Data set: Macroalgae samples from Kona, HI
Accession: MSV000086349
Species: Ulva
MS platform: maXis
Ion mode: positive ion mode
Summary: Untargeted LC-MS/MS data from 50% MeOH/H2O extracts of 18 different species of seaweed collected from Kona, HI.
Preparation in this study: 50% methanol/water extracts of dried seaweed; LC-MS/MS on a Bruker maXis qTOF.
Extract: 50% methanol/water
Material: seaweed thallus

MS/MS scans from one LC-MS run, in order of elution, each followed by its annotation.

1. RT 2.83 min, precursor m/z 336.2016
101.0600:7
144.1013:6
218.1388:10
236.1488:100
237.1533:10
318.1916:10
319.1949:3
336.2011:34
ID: Formula C15H29NO7 ([M+H]+), rings plus double bonds: 2. No structure assigned.
Assigned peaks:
- 101.0600 = C5H9O2+
- 144.1013 = C7H14NO2+ (loss of C8H16O5)
- 218.1388 = C10H20NO4+ (loss of C5H10O3)
- 318.1916 = C15H28NO6+ (loss of H2O)
- 336.2011 = precursor

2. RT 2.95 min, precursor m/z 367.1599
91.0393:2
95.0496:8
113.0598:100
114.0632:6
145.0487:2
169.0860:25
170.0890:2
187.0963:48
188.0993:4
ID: The ion is C15H27O10+.
Assigned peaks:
- 95.0496 = C6H7O+
- 113.0598 = C6H9O2+
- 169.0860 = C9H13O3+ (loss of C6H14O7)
- 187.0963 = C9H15O4+ (loss of C6H12O6)

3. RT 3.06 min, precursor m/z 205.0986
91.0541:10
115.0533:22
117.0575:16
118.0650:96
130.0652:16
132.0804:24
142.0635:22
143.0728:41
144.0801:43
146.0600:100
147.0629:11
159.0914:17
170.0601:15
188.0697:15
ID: The ion is C11H13N2O2+.
Assigned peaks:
- 91.0541 = C7H7+ (loss of C4H6N2O2)
- 115.0533 = C9H7+ (loss of C2H6N2O2)
- 117.0575 = C8H7N+•
- 118.0650 = C8H8N+ (loss of C3H5NO2)
- 130.0652 = C9H8N+ (loss of C2H5NO2)
- 132.0804 = C9H10N+ (loss of C2H3NO2)
- 143.0728 = C10H9N+•
- 144.0801 = C10H10N+ (loss of CH3NO2)
- 146.0600 = C9H8NO+ (loss of C2H5NO)
- 159.0914 = C10H11N2+ (loss of CH2O2)
- 170.0601 = C11H8NO+ (loss of H2O + NH3)
- 188.0697 = C11H10NO2+ (loss of NH3)
Chance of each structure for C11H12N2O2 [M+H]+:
- Tryptophan, NC(Cc1c[nH]c2ccccc12)C(=O)O, p=0.23
- not listed, p=0.77

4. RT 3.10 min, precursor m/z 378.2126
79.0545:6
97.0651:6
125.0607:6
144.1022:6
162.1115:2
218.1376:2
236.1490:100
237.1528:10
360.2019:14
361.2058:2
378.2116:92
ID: Best formula C17H31NO8 as [M+H]+; not identified further.
Assigned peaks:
- 79.0545 = C6H7+
- 97.0651 = C6H9O+
- 144.1022 = C7H14NO2+
- 360.2019 = C17H30NO7+ (loss of H2O)
- 378.2116 = precursor

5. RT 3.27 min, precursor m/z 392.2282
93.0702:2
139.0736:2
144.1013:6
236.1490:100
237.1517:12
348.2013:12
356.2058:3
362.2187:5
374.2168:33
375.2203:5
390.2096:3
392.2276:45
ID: Best formula C18H33NO8 as [M+H]+; not identified further.
Assigned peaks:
- 144.1013 = C7H14NO2+
- 348.2013 = C16H30NO7+ (loss of C2H4O)
- 362.2187 = C17H32NO7+ (loss of CH2O)
- 374.2168 = C18H32NO7+ (loss of H2O)
- 392.2276 = precursor

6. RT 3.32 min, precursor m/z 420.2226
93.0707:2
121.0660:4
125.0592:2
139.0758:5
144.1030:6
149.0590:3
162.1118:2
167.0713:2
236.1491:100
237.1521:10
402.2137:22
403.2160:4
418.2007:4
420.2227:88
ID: Ion C19H34NO9+; neutral C19H33NO9, RDBE 4; structure open.
Assigned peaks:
- 139.0758 = C8H11O2+
- 402.2137 = C19H32NO8+ (loss of H2O)
- 420.2227 = precursor

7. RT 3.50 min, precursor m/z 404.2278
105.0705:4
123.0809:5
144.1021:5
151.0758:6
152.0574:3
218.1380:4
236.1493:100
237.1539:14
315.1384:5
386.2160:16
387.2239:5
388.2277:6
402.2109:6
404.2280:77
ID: Best formula C19H33NO8 as [M+H]+; not identified further.
Assigned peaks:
- 123.0809 = C8H11O+
- 144.1021 = C7H14NO2+
- 151.0758 = C9H11O2+
- 386.2160 = C19H32NO7+ (loss of H2O)
- 404.2280 = precursor

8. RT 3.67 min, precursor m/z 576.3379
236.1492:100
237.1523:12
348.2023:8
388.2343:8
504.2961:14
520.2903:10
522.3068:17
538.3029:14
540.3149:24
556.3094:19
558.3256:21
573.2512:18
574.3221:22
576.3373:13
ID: Ion C28H50NO11+; neutral C28H49NO11, RDBE 5; structure open.
Assigned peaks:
- 348.2023 = C16H30NO7+
- 388.2343 = C19H34NO7+ (loss of C9H16O4)
- 504.2961 = C28H42NO7+ (loss of H8O4)
- 522.3068 = C28H44NO8+ (loss of 3 H2O)
- 540.3149 = C28H46NO9+ (loss of 2 H2O)
- 558.3256 = C28H48NO10+ (loss of H2O)
- 576.3373 = precursor

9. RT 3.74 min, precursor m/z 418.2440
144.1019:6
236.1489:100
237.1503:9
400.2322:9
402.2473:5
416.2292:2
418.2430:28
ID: Best ion formula, uncertain: C20H36NO8+.
Assigned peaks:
- 144.1019 = C7H14NO2+
- 400.2322 = C20H34NO7+ (loss of H2O)
- 418.2430 = precursor

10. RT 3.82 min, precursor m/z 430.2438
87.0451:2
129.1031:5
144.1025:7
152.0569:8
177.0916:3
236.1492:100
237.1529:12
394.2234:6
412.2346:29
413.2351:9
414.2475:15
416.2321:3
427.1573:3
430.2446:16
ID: Level 4: C21H35NO8 | [M+H]+.
Assigned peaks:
- 144.1025 = C7H14NO2+
- 394.2234 = C21H32NO6+ (loss of 2 H2O)
- 412.2346 = C21H34NO7+ (loss of H2O)
- 430.2446 = precursor

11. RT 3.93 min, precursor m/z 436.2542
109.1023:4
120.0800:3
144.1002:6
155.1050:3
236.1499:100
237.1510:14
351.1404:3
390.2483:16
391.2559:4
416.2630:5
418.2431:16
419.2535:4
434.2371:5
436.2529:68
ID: Formula C20H37NO9 ([M+H]+), rings plus double bonds: 3. No structure assigned.
Assigned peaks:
- 390.2483 = C19H36NO7+ (loss of CH2O2)
- 418.2431 = C20H36NO8+ (loss of H2O)
- 436.2529 = precursor

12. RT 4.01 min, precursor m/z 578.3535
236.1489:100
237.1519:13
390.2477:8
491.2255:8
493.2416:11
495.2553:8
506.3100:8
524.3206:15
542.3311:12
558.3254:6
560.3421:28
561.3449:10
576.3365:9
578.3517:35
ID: Ion C28H52NO11+; neutral C28H51NO11, RDBE 4; structure open.
Assigned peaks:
- 390.2477 = C19H36NO7+ (loss of C9H16O4)
- 506.3100 = C28H44NO7+ (loss of H8O4)
- 524.3206 = C28H46NO8+ (loss of 3 H2O)
- 542.3311 = C28H48NO9+ (loss of 2 H2O)
- 560.3421 = C28H50NO10+ (loss of H2O)
- 578.3517 = precursor

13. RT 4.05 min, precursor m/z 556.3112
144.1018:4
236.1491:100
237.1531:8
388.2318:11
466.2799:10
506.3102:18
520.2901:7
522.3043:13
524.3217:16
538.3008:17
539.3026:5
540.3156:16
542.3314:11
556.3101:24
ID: Precursor ion composition C28H46NO10+; no structure assigned.
Assigned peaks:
- 144.1018 = C7H14NO2+
- 388.2318 = C19H34NO7+ (loss of C9H12O3)
- 466.2799 = C25H40NO7+ (loss of C3H6O3)
- 520.2901 = C28H42NO8+ (loss of 2 H2O)
- 538.3008 = C28H44NO9+ (loss of H2O)
- 556.3101 = precursor

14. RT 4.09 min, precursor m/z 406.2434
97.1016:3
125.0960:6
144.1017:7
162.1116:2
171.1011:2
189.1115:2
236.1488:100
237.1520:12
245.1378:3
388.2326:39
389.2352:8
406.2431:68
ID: C19H36NO8+; most likely C19H35NO8 as [M+H]+. No structure assigned.
Assigned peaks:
- 125.0960 = C8H13O+
- 144.1017 = C7H14NO2+
- 388.2326 = C19H34NO7+ (loss of H2O)
- 406.2431 = precursor

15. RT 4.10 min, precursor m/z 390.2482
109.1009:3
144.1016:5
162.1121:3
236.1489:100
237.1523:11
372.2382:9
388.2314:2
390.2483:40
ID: Precursor ion composition C19H36NO7+; no structure assigned.
Assigned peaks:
- 144.1016 = C7H14NO2+
- 372.2382 = C19H34NO6+ (loss of H2O)
- 390.2483 = precursor

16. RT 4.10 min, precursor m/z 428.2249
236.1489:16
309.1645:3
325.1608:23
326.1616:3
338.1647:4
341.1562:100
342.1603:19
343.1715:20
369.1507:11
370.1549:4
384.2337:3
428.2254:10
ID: C19H35NNaO8+; most likely C19H35NO8 as [M+Na]+. No structure assigned. This ion alone may not settle the call.
Assigned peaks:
- 325.1608 = C15H26NaO6+ (loss of C4H9NO2)
- 341.1562 = C15H26NaO7+ (loss of C4H9NO)
- 343.1715 = C15H28NaO7+ (loss of C4H7NO)
- 369.1507 = C16H26NaO8+ (loss of C3H9N)
- 428.2254 = precursor

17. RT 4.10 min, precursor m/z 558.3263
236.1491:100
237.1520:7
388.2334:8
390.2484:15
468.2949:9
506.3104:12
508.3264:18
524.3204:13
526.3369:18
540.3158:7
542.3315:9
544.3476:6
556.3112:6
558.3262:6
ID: The ion is best explained as C28H48NO10+.
Assigned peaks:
- 388.2334 = C19H34NO7+ (loss of C9H14O3)
- 390.2484 = C19H36NO7+ (loss of C9H12O3)
- 468.2949 = C25H42NO7+ (loss of C3H6O3)
- 540.3158 = C28H46NO9+ (loss of H2O)
- 558.3262 = precursor

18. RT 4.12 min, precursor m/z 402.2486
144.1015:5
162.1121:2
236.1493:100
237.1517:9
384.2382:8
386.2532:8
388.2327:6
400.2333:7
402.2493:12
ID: Best ion formula, uncertain: C20H36NO7+. This ion alone may not settle the call.
Assigned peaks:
- 384.2382 = C20H34NO6+ (loss of H2O)
- 388.2327 = C19H34NO7+ (loss of CH2)
- 402.2493 = precursor

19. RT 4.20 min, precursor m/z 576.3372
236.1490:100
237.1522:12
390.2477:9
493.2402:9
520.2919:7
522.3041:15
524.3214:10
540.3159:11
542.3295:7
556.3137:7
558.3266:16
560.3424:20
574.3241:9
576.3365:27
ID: Formula C28H49NO11 ([M+H]+), rings plus double bonds: 5. No structure assigned.
Assigned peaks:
- 390.2477 = C19H36NO7+ (loss of C9H14O4)
- 522.3041 = C28H44NO8+ (loss of 3 H2O)
- 540.3159 = C28H46NO9+ (loss of 2 H2O)
- 558.3266 = C28H48NO10+ (loss of H2O)
- 576.3365 = precursor

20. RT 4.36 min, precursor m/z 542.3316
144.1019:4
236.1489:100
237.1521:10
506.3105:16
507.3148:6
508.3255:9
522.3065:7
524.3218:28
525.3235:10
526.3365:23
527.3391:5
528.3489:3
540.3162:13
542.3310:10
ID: Formula only (level 4): ion C28H48NO9+; adduct uncertain.
Assigned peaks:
- 144.1019 = C7H14NO2+
- 506.3105 = C28H44NO7+ (loss of 2 H2O)
- 524.3218 = C28H46NO8+ (loss of H2O)
- 542.3310 = precursor
